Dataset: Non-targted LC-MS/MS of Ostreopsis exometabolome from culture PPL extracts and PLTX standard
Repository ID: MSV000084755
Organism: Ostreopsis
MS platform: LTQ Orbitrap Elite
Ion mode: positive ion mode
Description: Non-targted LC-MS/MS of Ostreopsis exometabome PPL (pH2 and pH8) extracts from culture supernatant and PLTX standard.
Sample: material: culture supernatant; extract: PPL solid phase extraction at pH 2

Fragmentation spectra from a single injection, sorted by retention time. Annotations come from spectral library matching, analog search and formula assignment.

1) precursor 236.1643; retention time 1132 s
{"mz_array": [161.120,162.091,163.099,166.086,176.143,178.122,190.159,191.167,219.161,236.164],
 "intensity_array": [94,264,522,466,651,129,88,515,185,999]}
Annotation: Likely formula C14H21NO2 ([M+H]+, ion C14H22NO2+).
Fragment ions: 161.120 C11H15N+• | 162.091 C10H12NO+ | 163.099 C10H13NO+• | 166.086 C9H12NO2+ | 176.143 C12H18N+ | 178.122 C11H16NO+ | 190.159 C13H20N+ | 191.167 C13H21N+• | 219.161 C14H21NO+• | 236.164 C14H22NO2+ (precursor)

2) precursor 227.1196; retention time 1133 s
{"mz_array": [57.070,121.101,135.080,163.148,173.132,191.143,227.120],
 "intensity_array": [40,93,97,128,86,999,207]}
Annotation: Likely formula C13H19ClO ([M+H]+, ion C13H20ClO+).
Fragment ions: 57.070 C4H9+ | 121.101 C9H13+ | 135.080 C9H11O+ | 163.148 C12H19+ | 173.132 C13H17+ | 191.143 C13H19O+ | 227.120 C13H20ClO+ (precursor)

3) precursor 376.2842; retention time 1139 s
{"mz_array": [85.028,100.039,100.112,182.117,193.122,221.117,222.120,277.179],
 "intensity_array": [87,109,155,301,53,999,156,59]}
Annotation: The ion is C23H38NO3+.
Fragment ions: 85.028 C4H5O2+ | 100.039 C4H6NO2+ | 100.112 C6H14N+ | 182.117 C10H16NO2+ | 193.122 C12H17O2+ | 221.117 C13H17O3+ | 277.179 C17H25O3+

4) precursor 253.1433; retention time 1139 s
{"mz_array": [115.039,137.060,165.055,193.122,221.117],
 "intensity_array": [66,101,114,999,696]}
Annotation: Likely formula C14H20O4 ([M+H]+, ion C14H21O4+).
Fragment ions: 115.039 C5H7O3+ | 137.060 C8H9O2+ | 165.055 C9H9O3+ | 193.122 C12H17O2+ | 221.117 C13H17O3+
Ranked candidates for C14H20O4 [M+H]+: COC(=O)CCC(=O)C1=C(C)C(=O)CCC1(C)C (in silico) (0.09) | COC(=O)C1(C)CC2C(=O)CC1(C)C(=O)C2(C)C (0.07) | something else (0.84)

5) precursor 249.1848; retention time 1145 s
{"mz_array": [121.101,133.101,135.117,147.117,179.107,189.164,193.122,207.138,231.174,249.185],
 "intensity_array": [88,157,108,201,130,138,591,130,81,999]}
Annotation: The ion is C16H25O2+.
Fragment ions: 121.101 C9H13+ | 133.101 C10H13+ | 135.117 C10H15+ | 147.117 C11H15+ | 179.107 C11H15O2+ | 189.164 C14H21+ | 193.122 C12H17O2+ | 207.138 C13H19O2+ | 231.174 C16H23O+ | 249.185 C16H25O2+ (precursor)

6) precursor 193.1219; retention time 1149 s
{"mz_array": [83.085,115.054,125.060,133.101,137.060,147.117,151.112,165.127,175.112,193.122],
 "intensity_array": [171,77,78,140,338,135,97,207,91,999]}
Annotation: The ion is C12H17O2+. May be an in-source fragment of 5.
Fragment ions: 83.085 C6H11+ | 115.054 C9H7+ | 125.060 C7H9O2+ | 133.101 C10H13+ | 137.060 C8H9O2+ | 147.117 C11H15+ | 151.112 C10H15O+ | 165.127 C11H17O+ | 175.112 C12H15O+ | 193.122 C12H17O2+ (precursor)

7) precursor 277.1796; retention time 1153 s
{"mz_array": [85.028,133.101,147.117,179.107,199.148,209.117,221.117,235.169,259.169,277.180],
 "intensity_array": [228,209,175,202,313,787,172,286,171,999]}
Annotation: The ion is C17H25O3+.
Fragment ions: 85.028 C4H5O2+ | 133.101 C10H13+ | 147.117 C11H15+ | 179.107 C11H15O2+ | 199.148 C15H19+ | 209.117 C12H17O3+ | 221.117 C13H17O3+ | 235.169 C15H23O2+ | 259.169 C17H23O2+ | 277.180 C17H25O3+ (precursor)

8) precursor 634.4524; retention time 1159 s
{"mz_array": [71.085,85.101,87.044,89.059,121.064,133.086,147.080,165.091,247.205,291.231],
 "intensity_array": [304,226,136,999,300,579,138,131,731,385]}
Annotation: Putatively Nonoxynol-9 (C33H60O10, [M+NH4]+): CCCCCCCCCc1ccc(OCCOCCOCCOCCOCCOCCOCCOCCOCCO)cc1 Regioisomers cannot be ruled out by MS2. Class: Benzenoids / Phenol ethers.
Fragment ions: 71.085 C5H11+ (*CCCCC) | 85.101 C6H13+ (*CCCCCC) | 87.044 C4H7O2+ | 89.059 C4H9O2+ (*CCOCCO) | 121.064 C8H9O+ | 133.086 C6H13O3+ (*CCOCCOCCO) | 147.080 C10H11O+ | 165.091 C10H13O2+ | 247.205 C17H27O+ (*CCOc1ccc(CCCCCCCCC)cc1) | 291.231 C19H31O2+ (*CCOCCOc1ccc(CCCCCCCCC)cc1)

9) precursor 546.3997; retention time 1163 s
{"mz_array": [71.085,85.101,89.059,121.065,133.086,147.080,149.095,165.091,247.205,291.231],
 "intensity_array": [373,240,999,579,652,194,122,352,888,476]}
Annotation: Likely formula C29H52O8 ([M+NH4]+, ion C29H56NO8+). Class: Phenol ethers.
Fragment ions: 71.085 C5H11+ | 85.101 C6H13+ | 121.065 C8H9O+ | 147.080 C10H11O+ | 149.095 C10H13O+ | 165.091 C10H13O2+ | 247.205 C17H27O+ | 291.231 C19H31O2+
Ranked candidates for C29H52O8 [M+NH4]+: CCCCCCCCCc1ccc(OCCOCCOCCOCCOCCOCCOCCO)cc1 (0.49) | CCCCCCC(C)(C)c1ccc(OCCOCCOCCOCCOCCOCCOCCO)cc1 (0.06) | CCC(C)CCC(CC)c1ccc(OCCOCCOCCOCCOCCOCCOCCO)cc1 (0.05) | CC(C)CCCCCCc1ccc(OCCOCCOCCOCCOCCOCCOCCO)cc1 (0.03) | something else (0.37)

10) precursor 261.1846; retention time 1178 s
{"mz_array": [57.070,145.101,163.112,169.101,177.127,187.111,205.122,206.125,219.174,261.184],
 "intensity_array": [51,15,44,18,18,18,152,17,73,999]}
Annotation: The ion is C17H25O2+.
Fragment ions: 57.070 C4H9+ | 145.101 C11H13+ | 163.112 C11H15O+ | 177.127 C12H17O+ | 187.111 C13H15O+ | 205.122 C13H17O2+ | 219.174 C15H23O+ | 261.184 C17H25O2+ (precursor)

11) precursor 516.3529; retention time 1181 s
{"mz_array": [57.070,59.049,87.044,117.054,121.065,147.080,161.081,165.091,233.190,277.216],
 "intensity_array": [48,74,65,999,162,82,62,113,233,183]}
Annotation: Likely formula C27H46O8 ([M+NH4]+, ion C27H50NO8+). Class: Benzene and substituted derivatives.
Fragment ions: 57.070 C4H9+ | 59.049 C3H7O+ | 87.044 C4H7O2+ | 117.054 C5H9O3+ | 121.065 C8H9O+ | 147.080 C10H11O+ | 161.081 C7H13O4+ | 165.091 C10H13O2+ | 233.190 C16H25O+ | 277.216 C18H29O2+
Ranked candidates for C27H46O8 [M+NH4]+: COC(=O)COCCOCCOCCOCCOCCOc1ccc(C(C)(C)CC(C)(C)C)cc1 (in silico) (0.23) | something else (0.77)

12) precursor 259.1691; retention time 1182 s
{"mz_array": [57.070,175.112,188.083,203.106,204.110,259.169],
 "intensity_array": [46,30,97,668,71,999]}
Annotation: The ion is C17H23O2+.
Fragment ions: 57.070 C4H9+ | 175.112 C12H15O+ | 188.083 C12H12O2+• | 203.106 C13H15O2+ | 259.169 C17H23O2+ (precursor)

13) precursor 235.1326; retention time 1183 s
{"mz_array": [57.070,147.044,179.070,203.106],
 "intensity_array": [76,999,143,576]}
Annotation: The ion is C14H19O3+. Class: Cinnamic acids and derivatives.
Fragment ions: 57.070 C4H9+ | 147.044 C9H7O2+ | 179.070 C10H11O3+ | 203.106 C13H15O2+

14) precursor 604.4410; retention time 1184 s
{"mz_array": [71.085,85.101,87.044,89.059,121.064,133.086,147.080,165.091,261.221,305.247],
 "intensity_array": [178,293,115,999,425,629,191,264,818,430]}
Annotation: Level 3: related to the [M+NH4]+ ion of Nonoxynol-9, CCCCCCCCCc1ccc(OCCOCCOCCOCCOCCOCCOCCOCCOCCO)cc1, with -CH2O (-30.0106 Da). Ion C32H62NO9+, neutral C32H58O9. The scaffold is a hypothesis.
Fragment ions: 71.085 C5H11+ | 85.101 C6H13+ | 87.044 C4H7O2+ | 121.064 C8H9O+ | 147.080 C10H11O+ | 165.091 C10H13O2+ | 261.221 C18H29O+ | 305.247 C20H33O2+

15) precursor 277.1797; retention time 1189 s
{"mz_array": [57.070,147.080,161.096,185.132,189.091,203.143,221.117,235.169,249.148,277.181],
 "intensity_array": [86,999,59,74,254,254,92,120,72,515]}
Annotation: No confident match or formula.

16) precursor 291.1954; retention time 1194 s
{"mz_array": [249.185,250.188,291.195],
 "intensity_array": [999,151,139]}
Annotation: The ion is C18H27O3+.
Fragment ions: 249.185 C16H25O2+ | 291.195 C18H27O3+ (precursor)

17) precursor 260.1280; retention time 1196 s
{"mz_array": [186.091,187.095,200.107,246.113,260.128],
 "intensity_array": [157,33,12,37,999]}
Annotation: The ion is C15H18NO3+.
Fragment ions: 186.091 C12H12NO+ | 200.107 C13H14NO+ | 246.113 C14H16NO3+ | 260.128 C15H18NO3+ (precursor)

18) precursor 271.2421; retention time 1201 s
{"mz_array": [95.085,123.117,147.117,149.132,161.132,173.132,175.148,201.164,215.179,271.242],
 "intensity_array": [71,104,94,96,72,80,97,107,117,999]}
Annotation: The ion is C20H31+.
Fragment ions: 95.085 C7H11+ | 123.117 C9H15+ | 147.117 C11H15+ | 149.132 C11H17+ | 161.132 C12H17+ | 173.132 C13H17+ | 175.148 C13H19+ | 201.164 C15H21+ | 215.179 C16H23+ | 271.242 C20H31+ (precursor)

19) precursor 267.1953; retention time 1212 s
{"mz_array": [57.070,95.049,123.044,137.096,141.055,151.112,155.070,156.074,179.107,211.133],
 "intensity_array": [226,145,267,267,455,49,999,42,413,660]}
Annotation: The ion is C16H27O3+.
Fragment ions: 57.070 C4H9+ | 95.049 C6H7O+ | 123.044 C7H7O2+ | 137.096 C9H13O+ | 141.055 C7H9O3+ | 151.112 C10H15O+ | 155.070 C8H11O3+ | 179.107 C11H15O2+ | 211.133 C12H19O3+

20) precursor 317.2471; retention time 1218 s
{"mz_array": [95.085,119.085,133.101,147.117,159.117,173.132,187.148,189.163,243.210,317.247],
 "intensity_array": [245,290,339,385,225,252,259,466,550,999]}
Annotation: The ion is C21H33O2+.
Fragment ions: 95.085 C7H11+ | 119.085 C9H11+ | 133.101 C10H13+ | 147.117 C11H15+ | 159.117 C12H15+ | 173.132 C13H17+ | 187.148 C14H19+ | 189.163 C14H21+ | 243.210 C18H27+ | 317.247 C21H33O2+ (precursor)

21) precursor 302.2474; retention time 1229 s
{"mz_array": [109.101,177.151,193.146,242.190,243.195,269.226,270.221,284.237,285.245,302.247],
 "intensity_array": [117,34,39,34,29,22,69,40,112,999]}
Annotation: The ion is C20H32NO+.
Fragment ions: 109.101 C8H13+ | 177.151 C12H19N+• | 193.146 C12H19NO+• | 242.190 C17H24N+ | 270.221 C19H28N+ | 284.237 C20H30N+ | 285.245 C20H31N+• | 302.247 C20H32NO+ (precursor)

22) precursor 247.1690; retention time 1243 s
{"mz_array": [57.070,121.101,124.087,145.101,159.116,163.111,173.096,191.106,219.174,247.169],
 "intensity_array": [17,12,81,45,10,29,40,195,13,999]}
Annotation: The ion is C16H23O2+.
Fragment ions: 57.070 C4H9+ | 121.101 C9H13+ | 145.101 C11H13+ | 159.116 C12H15+ | 163.111 C11H15O+ | 173.096 C12H13O+ | 191.106 C12H15O2+ | 219.174 C15H23O+ | 247.169 C16H23O2+ (precursor)

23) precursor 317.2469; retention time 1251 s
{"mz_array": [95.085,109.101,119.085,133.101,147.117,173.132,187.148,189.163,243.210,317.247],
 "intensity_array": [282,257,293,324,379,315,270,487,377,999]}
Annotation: The ion is C21H33O2+.
Fragment ions: 95.085 C7H11+ | 109.101 C8H13+ | 119.085 C9H11+ | 133.101 C10H13+ | 147.117 C11H15+ | 173.132 C13H17+ | 187.148 C14H19+ | 189.163 C14H21+ | 243.210 C18H27+ | 317.247 C21H33O2+ (precursor)

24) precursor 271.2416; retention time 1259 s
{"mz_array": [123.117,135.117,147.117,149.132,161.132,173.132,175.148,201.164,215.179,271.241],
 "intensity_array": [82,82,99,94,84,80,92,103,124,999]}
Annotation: The ion is C20H31+.
Fragment ions: 123.117 C9H15+ | 135.117 C10H15+ | 147.117 C11H15+ | 149.132 C11H17+ | 161.132 C12H17+ | 173.132 C13H17+ | 175.148 C13H19+ | 201.164 C15H21+ | 215.179 C16H23+ | 271.241 C20H31+ (precursor)

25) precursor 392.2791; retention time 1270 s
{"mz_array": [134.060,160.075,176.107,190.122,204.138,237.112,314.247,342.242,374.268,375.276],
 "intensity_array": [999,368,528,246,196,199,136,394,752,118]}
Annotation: The ion is C23H38NO4+.
Fragment ions: 134.060 C8H8NO+ | 160.075 C10H10NO+ | 176.107 C11H14NO+ | 190.122 C12H16NO+ | 204.138 C13H18NO+ | 237.112 C13H17O4+ | 314.247 C21H32NO+ | 342.242 C22H32NO2+ | 374.268 C23H36NO3+ | 375.276 C23H37NO3+•

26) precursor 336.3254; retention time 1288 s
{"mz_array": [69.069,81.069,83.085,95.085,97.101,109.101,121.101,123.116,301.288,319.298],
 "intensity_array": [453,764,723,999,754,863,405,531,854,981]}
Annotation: Likely formula C22H41NO ([M+H]+, ion C22H42NO+).
Fragment ions: 69.069 C5H9+ | 81.069 C6H9+ | 83.085 C6H11+ | 95.085 C7H11+ | 97.101 C7H13+ | 109.101 C8H13+ | 121.101 C9H13+ | 123.116 C9H15+ | 301.288 C22H37+ | 319.298 C22H39O+

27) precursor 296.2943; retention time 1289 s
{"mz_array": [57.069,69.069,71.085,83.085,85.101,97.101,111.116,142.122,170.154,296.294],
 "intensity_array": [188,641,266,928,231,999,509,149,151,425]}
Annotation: Likely formula C19H37NO ([M+H]+, ion C19H38NO+).
Fragment ions: 57.069 C4H9+ | 69.069 C5H9+ | 71.085 C5H11+ | 83.085 C6H11+ | 85.101 C6H13+ | 97.101 C7H13+ | 111.116 C8H15+ | 142.122 C8H16NO+ | 170.154 C10H20NO+ | 296.294 C19H38NO+ (precursor)

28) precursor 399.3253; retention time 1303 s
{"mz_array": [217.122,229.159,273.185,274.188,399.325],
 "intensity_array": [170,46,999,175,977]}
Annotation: The ion is C27H43O2+.
Fragment ions: 217.122 C14H17O2+ | 229.159 C16H21O+ | 273.185 C18H25O2+ | 399.325 C27H43O2+ (precursor)
Ranked candidates for C27H42O2 [M+H]+: CCCCCCC(C)(C)c1cc(O)c2c(c1)OC(C)(C)C(C)C1=C2CC(C)CC1 (0.06) | CCCCCCC(C)(C)c1cc(OC)c(C2=CC3CCC2(C)C3(C)C)c(OC)c1 (0.05) | C=C(C)C1CCC(C)=CC1c1c(OC)cc(C(C)(C)CCCCCC)cc1OC (0.05) | C=C1CC(c2c(OC)cc(C(C)(C)CCCCCC)cc2OC)C2CC1C2(C)C (0.03) | something else (0.81)

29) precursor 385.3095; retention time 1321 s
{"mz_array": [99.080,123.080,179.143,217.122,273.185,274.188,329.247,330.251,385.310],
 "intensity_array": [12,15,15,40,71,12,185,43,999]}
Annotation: Ion formula probably C26H41O2+.
Fragment ions: 99.080 C6H11O+ | 123.080 C8H11O+ | 179.143 C12H19O+ | 217.122 C14H17O2+ | 273.185 C18H25O2+ | 329.247 C22H33O2+ | 385.310 C26H41O2+ (precursor)
